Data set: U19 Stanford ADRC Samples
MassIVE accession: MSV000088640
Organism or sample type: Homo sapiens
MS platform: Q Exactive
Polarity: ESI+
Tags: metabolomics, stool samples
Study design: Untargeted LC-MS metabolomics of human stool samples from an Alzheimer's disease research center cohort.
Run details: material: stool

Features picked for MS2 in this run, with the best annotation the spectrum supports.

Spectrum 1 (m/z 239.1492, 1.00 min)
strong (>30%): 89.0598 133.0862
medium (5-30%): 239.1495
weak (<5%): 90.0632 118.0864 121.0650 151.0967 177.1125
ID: Composition C10H23O6+; not identified further. Likely class: Organooxygen compounds. Possibly formed in the source.
Assigned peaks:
  89.0598: C4H9O2+ (loss of C6H14O4)
  121.0650: C8H9O+ (loss of C2H14O5)
  133.0862: C6H13O3+ (loss of C4H10O3)
  239.1495: C10H23O6+ (precursor)

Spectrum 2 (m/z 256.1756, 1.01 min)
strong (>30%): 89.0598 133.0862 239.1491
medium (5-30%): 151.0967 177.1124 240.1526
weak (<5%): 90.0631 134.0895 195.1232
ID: [M+NH4]+ of C10H22O6: pentaethylene glycol, OCCOCCOCCOCCOCCO. Likely class: Organooxygen compounds.
Assigned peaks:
  89.0598: C4H9O2+ from *CCOCCO
  133.0862: C6H13O3+ from *CCOCCOCCO
  151.0967: C6H15O4+ from *OCCOCCOCCO
  177.1124: C8H17O4+ from *CCOCCOCCOCCO
  239.1491: C10H23O6+ (loss of NH3)
Chance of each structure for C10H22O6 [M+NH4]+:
  pentaethylene glycol, OCCOCCOCCOCCOCCO, p=0.91
  not listed, p=0.09

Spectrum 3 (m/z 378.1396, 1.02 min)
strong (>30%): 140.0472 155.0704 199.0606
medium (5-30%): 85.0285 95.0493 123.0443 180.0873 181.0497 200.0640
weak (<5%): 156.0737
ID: Glucosyringic acid, COc1cc(C(=O)O)cc(OC)c1OC1OC(CO)C(O)C(O)C1O or a close isomer (C15H20O10, [M+NH4]+). Likely class: Tannins.
Assigned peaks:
  85.0285: C4H5O2+
  95.0493: C6H7O+
  123.0443: C7H7O2+
  140.0472: C7H8O3+•
  155.0704: C8H11O3+
  180.0873: C6H14NO5+ (loss of C9H10O5)
  181.0497: C9H9O4+ (loss of C6H15NO6)
  199.0606: C9H11O5+ (loss of C6H13NO5)
Chance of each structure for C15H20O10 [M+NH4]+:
  Glucosyringic acid, COc1cc(C(=O)O)cc(OC)c1OC1OC(CO)C(O)C(O)C1O, p=0.40
  Benzoic acid + 1O, 2MeO, O-Hex, COc1cc(C(=O)OC2OC(CO)C(O)C(O)C2O)cc(OC)c1O, p=0.12
  not listed, p=0.48

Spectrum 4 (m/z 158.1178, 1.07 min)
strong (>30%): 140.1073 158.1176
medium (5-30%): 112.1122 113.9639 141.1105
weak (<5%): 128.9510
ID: Composition C8H16NO2+; not identified further.
Assigned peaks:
  112.1122: C7H14N+ (loss of CH2O2)
  140.1073: C8H14NO+ (loss of H2O)
  158.1176: C8H16NO2+ (precursor)

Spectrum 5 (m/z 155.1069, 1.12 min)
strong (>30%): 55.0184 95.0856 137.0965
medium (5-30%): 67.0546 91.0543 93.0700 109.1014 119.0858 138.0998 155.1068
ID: Likely formula C9H14O2 ([M+H]+, ion C9H15O2+).
Assigned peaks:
  55.0184: C3H3O+ (loss of C6H12O)
  67.0546: C5H7+ (loss of C4H8O2)
  91.0543: C7H7+ (loss of C2H8O2)
  93.0700: C7H9+ (loss of C2H6O2)
  95.0856: C7H11+ (loss of C2H4O2)
  109.1014: C8H13+ (loss of CH2O2)
  119.0858: C9H11+ (loss of 2 H2O)
  137.0965: C9H13O+ (loss of H2O)
  155.1068: C9H15O2+ (precursor)
Chance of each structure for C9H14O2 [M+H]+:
  Octahydrocoumarin, trans-(-)-, O=C1CCC2CCCCC2O1, p=0.39
  5-pent-1-enyloxolan-2-one, CCCC=CC1CCC(=O)O1, p=0.10
  1-oxaspiro[4.5]decan-2-one, O=C1CCC2(CCCCC2)O1, p=0.04
  not listed, p=0.47

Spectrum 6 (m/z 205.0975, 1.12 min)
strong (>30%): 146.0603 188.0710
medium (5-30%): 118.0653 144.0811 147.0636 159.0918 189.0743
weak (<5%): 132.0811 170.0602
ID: Level 2: Tryptophan | C11H12N2O2 | [M+H]+ | NC(Cc1c[nH]c2ccccc12)C(=O)O The spectrum does not separate it from O=C(O)CNCc1c[nH]c2ccccc12. (Organoheterocyclic compounds / Indoles and derivatives).
Assigned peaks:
  118.0653: C8H8N+ (loss of C3H5NO2)
  132.0811: C9H10N+ (loss of C2H3NO2)
  144.0811: C10H10N+ (loss of CH3NO2)
  146.0603: C9H8NO+ (loss of C2H5NO)
  159.0918: C10H11N2+ (loss of CH2O2)
  170.0602: C11H8NO+ (loss of H2O + NH3)
  188.0710: C11H10NO2+ (loss of NH3)

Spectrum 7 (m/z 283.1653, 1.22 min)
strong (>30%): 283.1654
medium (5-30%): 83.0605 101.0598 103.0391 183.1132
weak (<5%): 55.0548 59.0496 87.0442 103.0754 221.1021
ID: Composition C14H23N2O4+; not identified further. Another ion of the same compound would help confirm this.
Assigned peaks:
  55.0548: C4H7+
  59.0496: C3H7O+
  83.0605: C4H7N2+
  87.0442: C4H7O2+ (loss of C10H16N2O2)
  101.0598: C5H9O2+ (loss of C9H14N2O2)
  103.0391: C4H7O3+ (loss of C10H16N2O)
  103.0754: C5H11O2+ (loss of C9H12N2O2)
  183.1132: C9H15N2O2+ (loss of C5H8O2)
  283.1654: C14H23N2O4+ (precursor)

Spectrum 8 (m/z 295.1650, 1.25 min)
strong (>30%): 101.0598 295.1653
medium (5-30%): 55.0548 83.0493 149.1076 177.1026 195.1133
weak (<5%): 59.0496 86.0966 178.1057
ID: Composition C15H23N2O4+; not identified further.
Assigned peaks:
  55.0548: C4H7+
  59.0496: C3H7O+
  83.0493: C5H7O+
  86.0966: C5H12N+
  101.0598: C5H9O2+ (loss of C10H14N2O2)
  149.1076: C9H13N2+ (loss of C6H10O4)
  177.1026: C10H13N2O+ (loss of C5H10O3)
  195.1133: C10H15N2O2+ (loss of C5H8O2)
  295.1653: C15H23N2O4+ (precursor)

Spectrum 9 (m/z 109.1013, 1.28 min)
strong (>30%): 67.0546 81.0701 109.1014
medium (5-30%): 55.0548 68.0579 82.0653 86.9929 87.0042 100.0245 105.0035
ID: Composition C8H13+; not identified further.
Assigned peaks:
  55.0548: C4H7+ (loss of C4H6)
  67.0546: C5H7+ (loss of C3H6)
  81.0701: C6H9+ (loss of C2H4)
  109.1014: C8H13+ (precursor)

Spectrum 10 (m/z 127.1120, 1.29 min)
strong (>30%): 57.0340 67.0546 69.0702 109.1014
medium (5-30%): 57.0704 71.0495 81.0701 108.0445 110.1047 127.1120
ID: Composition C8H15O+; not identified further.
Assigned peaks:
  57.0340: C3H5O+ (loss of C5H10)
  57.0704: C4H9+ (loss of C4H6O)
  67.0546: C5H7+ (loss of C3H8O)
  69.0702: C5H9+ (loss of C3H6O)
  71.0495: C4H7O+ (loss of C4H8)
  81.0701: C6H9+ (loss of C2H6O)
  109.1014: C8H13+ (loss of H2O)
  127.1120: C8H15O+ (precursor)

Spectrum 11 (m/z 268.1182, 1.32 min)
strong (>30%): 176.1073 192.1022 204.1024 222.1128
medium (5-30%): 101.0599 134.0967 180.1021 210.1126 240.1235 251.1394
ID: Composition C13H18NO5+; not identified further.
Assigned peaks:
  101.0599: C5H9O2+ (loss of C8H9NO3)
  134.0967: C9H12N+ (loss of C4H6O5)
  176.1073: C11H14NO+ (loss of C2H4O4)
  180.1021: C10H14NO2+ (loss of C3H4O3)
  192.1022: C11H14NO2+ (loss of C2H4O3)
  204.1024: C12H14NO2+ (loss of CH2O2 + H2O)
  210.1126: C11H16NO3+ (loss of C2H2O2)
  222.1128: C12H16NO3+ (loss of CH2O2)
  240.1235: C12H18NO4+ (loss of CO)

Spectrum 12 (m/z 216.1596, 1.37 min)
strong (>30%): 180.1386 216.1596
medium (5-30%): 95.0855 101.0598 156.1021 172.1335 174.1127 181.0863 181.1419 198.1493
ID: Likely formula C11H21NO3 ([M+H]+, ion C11H22NO3+).
Assigned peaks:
  95.0855: C7H11+ (loss of C4H11NO3)
  101.0598: C5H9O2+ (loss of C6H13NO)
  156.1021: C8H14NO2+ (loss of C3H8O)
  172.1335: C9H18NO2+ (loss of C2H4O)
  174.1127: C8H16NO3+ (loss of C3H6)
  180.1386: C11H18NO+ (loss of 2 H2O)
  198.1493: C11H20NO2+ (loss of H2O)
  216.1596: C11H22NO3+ (precursor)
